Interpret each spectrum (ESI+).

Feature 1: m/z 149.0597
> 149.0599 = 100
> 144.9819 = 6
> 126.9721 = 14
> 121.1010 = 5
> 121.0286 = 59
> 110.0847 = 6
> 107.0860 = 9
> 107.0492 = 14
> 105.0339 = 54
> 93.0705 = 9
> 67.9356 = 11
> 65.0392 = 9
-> Ion formula C9H9O2+; adduct and structure open. Confidence 0.99. Elutes at 10.5 min.
Peak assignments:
m/z 65.0392 C5H5+ loss of C4H4O2
m/z 93.0705 C7H9+ loss of C2O2
m/z 105.0339 C7H5O+ loss of C2H4O
m/z 107.0492 C7H7O+ loss of C2H2O
m/z 121.0286 C7H5O2+ loss of C2H4
m/z 149.0599 C9H9O2+ precursor

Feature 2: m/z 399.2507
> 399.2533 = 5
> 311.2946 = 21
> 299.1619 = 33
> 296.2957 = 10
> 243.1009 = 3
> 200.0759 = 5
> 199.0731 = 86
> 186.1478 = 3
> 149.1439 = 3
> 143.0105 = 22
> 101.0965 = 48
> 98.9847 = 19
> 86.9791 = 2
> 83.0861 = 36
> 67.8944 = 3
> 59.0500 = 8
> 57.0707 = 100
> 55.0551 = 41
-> [M+H]+ of C18H39O7P: Tri(butoxyethyl)phosphate, CCCCOCCOP(=O)(OCCOCCCC)OCCOCCCC, or an isomer much like it. Likely class: Organic phosphoric acids and derivatives. Confidence 0.95. Elutes at 10.6 min.
Peak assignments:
m/z 55.0551 C4H7+
m/z 57.0707 C4H9+
m/z 59.0500 C3H7O+
m/z 83.0861 C6H11+
m/z 98.9847 H4O4P+
m/z 101.0965 C6H13O+
m/z 143.0105 C2H8O5P+
m/z 199.0731 C6H16O5P+
m/z 299.1619 C12H28O6P+
m/z 399.2533 C18H40O7P+ precursor
Ranked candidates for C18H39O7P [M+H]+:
Tri(butoxyethyl)phosphate, CCCCOCCOP(=O)(OCCOCCCC)OCCOCCCC 48%
not listed 52%

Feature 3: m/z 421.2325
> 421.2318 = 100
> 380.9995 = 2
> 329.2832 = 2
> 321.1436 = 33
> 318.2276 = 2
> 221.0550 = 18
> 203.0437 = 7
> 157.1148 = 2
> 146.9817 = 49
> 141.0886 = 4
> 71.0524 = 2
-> Likely formula C18H39O7P ([M+Na]+, ion C18H39NaO7P+). Likely class: Organic phosphoric acids and derivatives. Confidence 1.00. Elutes at 10.6 min.
Peak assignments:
m/z 141.0886 C6H14NaO2+
m/z 146.9817 C2H5NaO4P+
m/z 221.0550 C6H15NaO5P+
m/z 421.2318 C18H39NaO7P+ precursor

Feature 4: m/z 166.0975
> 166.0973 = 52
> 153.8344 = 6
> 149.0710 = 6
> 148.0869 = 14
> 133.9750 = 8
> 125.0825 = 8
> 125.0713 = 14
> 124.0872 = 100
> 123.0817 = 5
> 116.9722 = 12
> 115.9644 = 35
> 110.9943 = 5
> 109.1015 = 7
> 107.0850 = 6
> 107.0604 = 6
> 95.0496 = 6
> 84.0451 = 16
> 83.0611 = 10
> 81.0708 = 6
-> Ion formula C8H12N3O+; adduct and structure open. Confidence 1.00. Elutes at 10.7 min.
Peak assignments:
m/z 81.0708 C6H9+ loss of C2H3N3O
m/z 83.0611 C4H7N2+ loss of C4H5NO
m/z 84.0451 C4H6NO+ loss of C4H6N2
m/z 95.0496 C6H7O+ loss of C2H5N3
m/z 107.0604 C6H7N2+ loss of C2H5NO
m/z 124.0872 C6H10N3+ loss of C2H2O
m/z 125.0713 C6H9N2O+ loss of C2H3N
m/z 148.0869 C8H10N3+ loss of H2O
m/z 149.0710 C8H9N2O+ loss of NH3
m/z 166.0973 C8H12N3O+ precursor

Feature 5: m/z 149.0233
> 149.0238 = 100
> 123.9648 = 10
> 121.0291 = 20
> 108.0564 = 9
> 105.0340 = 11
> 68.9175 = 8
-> Ion formula C8H5O3+; adduct and structure open. Confidence 0.99. Elutes at 10.8 min.
Peak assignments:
m/z 105.0340 C7H5O+ loss of CO2
m/z 121.0291 C7H5O2+ loss of CO
m/z 149.0238 C8H5O3+ precursor

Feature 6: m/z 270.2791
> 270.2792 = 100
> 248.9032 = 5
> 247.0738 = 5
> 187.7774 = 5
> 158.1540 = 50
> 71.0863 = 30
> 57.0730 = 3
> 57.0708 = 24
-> Likely formula C17H35NO ([M+H]+, ion C17H36NO+). Confidence 0.97. Elutes at 10.8 min.
Peak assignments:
m/z 57.0708 C4H9+
m/z 71.0863 C5H11+
m/z 158.1540 C9H20NO+
m/z 270.2792 C17H36NO+ precursor
Ranked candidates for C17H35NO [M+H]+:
N,N-bis(2-ethylhexyl)formamide, CCCCC(CC)CN(C=O)CC(CC)CCCC 16%
N,N-dioctylformamide, CCCCCCCCN(C=O)CCCCCCCC 6%
N-octylnonanamide, CCCCCCCCNC(=O)CCCCCCCC 4%
not listed 74%

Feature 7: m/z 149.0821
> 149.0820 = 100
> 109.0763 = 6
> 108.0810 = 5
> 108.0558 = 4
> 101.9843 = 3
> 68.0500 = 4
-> Ion formula C7H9N4+; adduct and structure open. Confidence 0.99. Elutes at 13.7 min.
Peak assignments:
m/z 68.0500 C4H6N+ loss of C3H3N3
m/z 108.0558 C5H6N3+ loss of C2H3N
m/z 109.0763 C6H9N2+ loss of CN2
m/z 149.0820 C7H9N4+ precursor

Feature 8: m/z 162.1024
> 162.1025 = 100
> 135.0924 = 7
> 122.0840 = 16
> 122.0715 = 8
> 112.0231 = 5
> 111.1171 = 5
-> Likely formula C9H11N3 ([M+H]+, ion C9H12N3+). Confidence 0.91. Elutes at 13.7 min.
Peak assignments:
m/z 122.0715 C6H8N3+ loss of C3H4
m/z 122.0840 C7H10N2+•
m/z 135.0924 C8H11N2+ loss of HCN
m/z 162.1025 C9H12N3+ precursor
Ranked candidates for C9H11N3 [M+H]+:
2-[(4,6-dimethyl-2-pyridinyl)amino]acetonitrile, Cc1cc(C)nc(NCC#N)c1 20%
not listed 80%

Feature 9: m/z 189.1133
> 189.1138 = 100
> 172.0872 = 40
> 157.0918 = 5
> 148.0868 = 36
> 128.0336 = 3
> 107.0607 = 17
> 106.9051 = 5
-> Ion formula C10H13N4+; adduct and structure open. Confidence 0.99. Elutes at 13.8 min.
Peak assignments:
m/z 107.0607 C6H7N2+ loss of C4H6N2
m/z 148.0868 C8H10N3+ loss of C2H3N
m/z 172.0872 C10H10N3+ loss of NH3
m/z 189.1138 C10H13N4+ precursor

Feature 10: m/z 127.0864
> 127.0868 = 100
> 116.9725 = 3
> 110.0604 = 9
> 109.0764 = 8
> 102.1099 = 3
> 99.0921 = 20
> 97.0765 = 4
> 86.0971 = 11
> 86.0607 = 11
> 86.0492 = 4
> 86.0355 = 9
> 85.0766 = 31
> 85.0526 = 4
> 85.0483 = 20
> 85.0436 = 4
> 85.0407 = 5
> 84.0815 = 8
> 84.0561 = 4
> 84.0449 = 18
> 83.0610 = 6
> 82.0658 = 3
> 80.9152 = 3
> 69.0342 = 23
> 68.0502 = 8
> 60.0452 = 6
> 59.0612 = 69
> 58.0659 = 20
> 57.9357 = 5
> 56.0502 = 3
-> Ion formula C6H11N2O+; adduct and structure open. Confidence 1.00. Elutes at 13.8 min.
Peak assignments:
m/z 56.0502 C3H6N+ loss of C3H5NO
m/z 58.0659 C3H8N+ loss of C3H3NO
m/z 59.0612 C2H7N2+ loss of C4H4O
m/z 60.0452 C2H6NO+ loss of C4H5N
m/z 68.0502 C4H6N+ loss of C2H5NO
m/z 69.0342 C4H5O+ loss of C2H6N2
m/z 82.0658 C5H8N+ loss of CH3NO
m/z 83.0610 C4H7N2+ loss of C2H4O
m/z 84.0449 C4H6NO+ loss of C2H5N
m/z 84.0815 C5H10N+ loss of HNCO
m/z 85.0407 C3H5N2O+ loss of C3H6
m/z 85.0766 C4H9N2+ loss of C2H2O
m/z 86.0607 C4H8NO+ loss of C2H3N
m/z 97.0765 C5H9N2+ loss of CH2O
m/z 99.0921 C5H11N2+ loss of CO
m/z 109.0764 C6H9N2+ loss of H2O
m/z 110.0604 C6H8NO+ loss of NH3
m/z 127.0868 C6H11N2O+ precursor

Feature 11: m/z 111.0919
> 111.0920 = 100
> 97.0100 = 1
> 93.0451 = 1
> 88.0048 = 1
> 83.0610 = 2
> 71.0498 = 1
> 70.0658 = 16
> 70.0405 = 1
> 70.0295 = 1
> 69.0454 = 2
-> Ion formula C6H11N2+; adduct and structure open. Confidence 0.99. Elutes at 13.8 min.
Peak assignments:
m/z 69.0454 C3H5N2+ loss of C3H6
m/z 70.0658 C4H8N+ loss of C2H3N
m/z 83.0610 C4H7N2+ loss of C2H4
m/z 111.0920 C6H11N2+ precursor

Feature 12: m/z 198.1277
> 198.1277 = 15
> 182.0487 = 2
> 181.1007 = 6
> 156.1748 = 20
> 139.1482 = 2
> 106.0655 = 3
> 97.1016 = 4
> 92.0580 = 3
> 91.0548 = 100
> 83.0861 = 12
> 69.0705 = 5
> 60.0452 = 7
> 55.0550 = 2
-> Ion formula C14H16N+; adduct and structure open. Likely class: Benzene and substituted derivatives. Confidence 1.00. Elutes at 13.8 min.
Peak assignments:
m/z 69.0705 C5H9+
m/z 83.0861 C6H11+
m/z 91.0548 C7H7+
m/z 198.1277 C14H16N+ precursor

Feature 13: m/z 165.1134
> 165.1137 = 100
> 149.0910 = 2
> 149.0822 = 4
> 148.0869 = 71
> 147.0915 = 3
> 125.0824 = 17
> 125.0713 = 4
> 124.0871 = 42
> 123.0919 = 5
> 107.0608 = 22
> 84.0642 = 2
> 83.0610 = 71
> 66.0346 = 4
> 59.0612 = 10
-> Ion formula C8H13N4+; adduct and structure open. Confidence 1.00. Elutes at 13.9 min.
Peak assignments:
m/z 59.0612 C2H7N2+
m/z 66.0346 C4H4N+ loss of C4H9N3
m/z 83.0610 C4H7N2+ loss of C4H6N2
m/z 107.0608 C6H7N2+ loss of C2H6N2
m/z 123.0919 C7H11N2+ loss of CH2N2
m/z 124.0871 C6H10N3+ loss of C2H3N
m/z 125.0824 C5H9N4+ loss of C3H4
m/z 148.0869 C8H10N3+ loss of NH3
m/z 149.0822 C7H9N4+ loss of CH4
m/z 165.1137 C8H13N4+ precursor

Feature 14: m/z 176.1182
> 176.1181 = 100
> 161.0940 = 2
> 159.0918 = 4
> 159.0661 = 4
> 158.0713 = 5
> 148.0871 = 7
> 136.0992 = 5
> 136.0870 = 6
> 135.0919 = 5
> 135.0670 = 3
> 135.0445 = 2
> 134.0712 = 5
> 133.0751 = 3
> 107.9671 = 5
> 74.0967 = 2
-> Ion formula C10H14N3+; adduct and structure open. Confidence 0.99. Elutes at 13.9 min.
Peak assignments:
m/z 134.0712 C7H8N3+ loss of C3H6
m/z 135.0919 C8H11N2+ loss of C2H3N
m/z 136.0870 C7H10N3+ loss of C3H4
m/z 136.0992 C8H12N2+•
m/z 148.0871 C8H10N3+ loss of C2H4
m/z 159.0918 C10H11N2+ loss of NH3
m/z 176.1181 C10H14N3+ precursor

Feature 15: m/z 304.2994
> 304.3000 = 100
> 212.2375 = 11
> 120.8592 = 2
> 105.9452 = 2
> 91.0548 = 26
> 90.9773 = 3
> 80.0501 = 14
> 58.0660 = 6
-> [M]+ of C21H38N: Benzododecinium, CCCCCCCCCCCC[N+](C)(C)Cc1ccccc1, or an isomer much like it. Likely class: Benzene and substituted derivatives. Confidence 0.92. Elutes at 13.9 min.
Peak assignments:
m/z 58.0660 C3H8N+
m/z 80.0501 C5H6N+
m/z 91.0548 C7H7+
m/z 212.2375 C14H30N+ loss of C7H8
m/z 304.3000 C21H38N+ precursor
Ranked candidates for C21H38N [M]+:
Benzododecinium, CCCCCCCCCCCC[N+](C)(C)Cc1ccccc1 46%
not listed 54%

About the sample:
Study organism: Rattus norvegicus
Instrument: Q Exactive
Study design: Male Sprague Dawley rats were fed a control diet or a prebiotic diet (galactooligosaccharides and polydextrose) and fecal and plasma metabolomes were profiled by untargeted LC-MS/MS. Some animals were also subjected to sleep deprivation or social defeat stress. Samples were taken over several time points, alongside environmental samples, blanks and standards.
Method: wash method
Dataset: ONR Primary - Stool and Plasma
Repository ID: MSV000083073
